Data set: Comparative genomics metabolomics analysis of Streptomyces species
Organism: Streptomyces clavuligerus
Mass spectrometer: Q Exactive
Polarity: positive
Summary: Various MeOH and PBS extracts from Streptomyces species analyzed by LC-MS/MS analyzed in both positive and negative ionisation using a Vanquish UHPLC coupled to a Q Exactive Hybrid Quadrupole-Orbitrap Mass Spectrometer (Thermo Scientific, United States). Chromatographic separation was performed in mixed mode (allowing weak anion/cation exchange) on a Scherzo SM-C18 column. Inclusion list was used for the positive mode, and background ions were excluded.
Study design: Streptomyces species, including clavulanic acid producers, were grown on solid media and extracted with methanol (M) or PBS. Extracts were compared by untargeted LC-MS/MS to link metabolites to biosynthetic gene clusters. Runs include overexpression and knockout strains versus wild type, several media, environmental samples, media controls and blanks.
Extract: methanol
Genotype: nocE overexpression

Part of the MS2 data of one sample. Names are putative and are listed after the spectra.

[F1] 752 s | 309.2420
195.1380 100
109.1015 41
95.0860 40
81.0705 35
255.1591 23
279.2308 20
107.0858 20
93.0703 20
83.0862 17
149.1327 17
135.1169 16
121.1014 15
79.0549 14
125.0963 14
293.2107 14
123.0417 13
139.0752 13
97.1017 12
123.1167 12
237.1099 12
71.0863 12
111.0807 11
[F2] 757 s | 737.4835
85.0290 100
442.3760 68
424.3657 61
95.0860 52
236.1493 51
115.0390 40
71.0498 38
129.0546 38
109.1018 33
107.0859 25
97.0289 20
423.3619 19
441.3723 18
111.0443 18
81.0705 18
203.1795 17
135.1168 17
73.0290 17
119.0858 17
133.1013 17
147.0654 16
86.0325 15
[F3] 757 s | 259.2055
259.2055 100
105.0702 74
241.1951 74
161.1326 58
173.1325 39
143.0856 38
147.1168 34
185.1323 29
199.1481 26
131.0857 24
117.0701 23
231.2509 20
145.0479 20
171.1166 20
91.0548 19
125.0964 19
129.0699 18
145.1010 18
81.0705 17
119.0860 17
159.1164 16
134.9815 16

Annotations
F1 (309.2420): Ion formula C19H33O3+; adduct and structure open.
Annotated peaks: 195.1380 C12H19O2+ (loss of C7H14O) | 149.1327 C11H17+ (loss of C8H16O3) | 139.0752 C8H11O2+ (loss of C11H22O) | 135.1169 C10H15+ (loss of C9H18O3) | 125.0963 C8H13O+ (loss of C11H20O2) | 123.1167 C9H15+ (loss of C10H18O3) | 121.1014 C9H13+ (loss of C10H20O3) | 111.0807 C7H11O+ (loss of C12H22O2) | 109.1015 C8H13+ | 107.0858 C8H11+ | 97.1017 C7H13+ | 95.0860 C7H11+ | 93.0703 C7H9+ | 83.0862 C6H11+ | 81.0705 C6H9+ | 79.0549 C6H7+ | 71.0863 C5H11+
F2 (737.4835): C41H69O11+; most likely C41H68O11 as [M+H]+. No structure assigned.
Candidates for C41H68O11 [M+H]+, with the chance of each: CC1OC(OC2C(OC3CCC4(C)C(CCC5(C)C4CC=C4C6CC(C)(C)CC(O)C6(C)CCC45C)C3(C)CO)OCC(O)C2O)C(O)C(O)C1O (in silico), p=0.09 | C=C(C)C=CCC(C)(O)C1CCC2(C)C1C(OC1OC(C)C(O)C(O)C1O)CC1C3(C)CCC(OC4OC(CO)C(O)C4O)C(C)(C)C3CCC12C, p=0.04 | other, p=0.87
Annotated peaks: 441.3723 C30H49O2+ | 423.3619 C30H47O+ | 203.1795 C15H23+ | 147.0654 C6H11O4+ | 135.1168 C10H15+ | 133.1013 C10H13+ | 129.0546 C6H9O3+ | 119.0858 C9H11+ | 115.0390 C5H7O3+ | 111.0443 C6H7O2+ | 109.1018 C8H13+ | 107.0859 C8H11+ | 97.0289 C5H5O2+ | 95.0860 C7H11+ | 85.0290 C4H5O2+ | 81.0705 C6H9+ | 73.0290 C3H5O2+ | 71.0498 C4H7O+
F3 (259.2055): Ion formula C18H27O+; adduct and structure open.
Annotated peaks: 259.2055 precursor | 241.1951 C18H25+ (loss of H2O) | 199.1481 C15H19+ (loss of C3H8O) | 185.1323 C14H17+ (loss of C4H10O) | 173.1325 C13H17+ (loss of C5H10O) | 171.1166 C13H15+ (loss of C5H12O) | 161.1326 C12H17+ (loss of C6H10O) | 159.1164 C12H15+ (loss of C6H12O) | 147.1168 C11H15+ (loss of C7H12O) | 145.1010 C11H13+ (loss of C7H14O) | 143.0856 C11H11+ (loss of C7H16O) | 131.0857 C10H11+ (loss of C8H16O) | 129.0699 C10H9+ (loss of C8H18O) | 125.0964 C8H13O+ (loss of C10H14) | 119.0860 C9H11+ (loss of C9H16O) | 117.0701 C9H9+ (loss of C9H18O) | 105.0702 C8H9+ (loss of C10H18O) | 91.0548 C7H7+ (loss of C11H20O) | 81.0705 C6H9+ (loss of C12H18O)
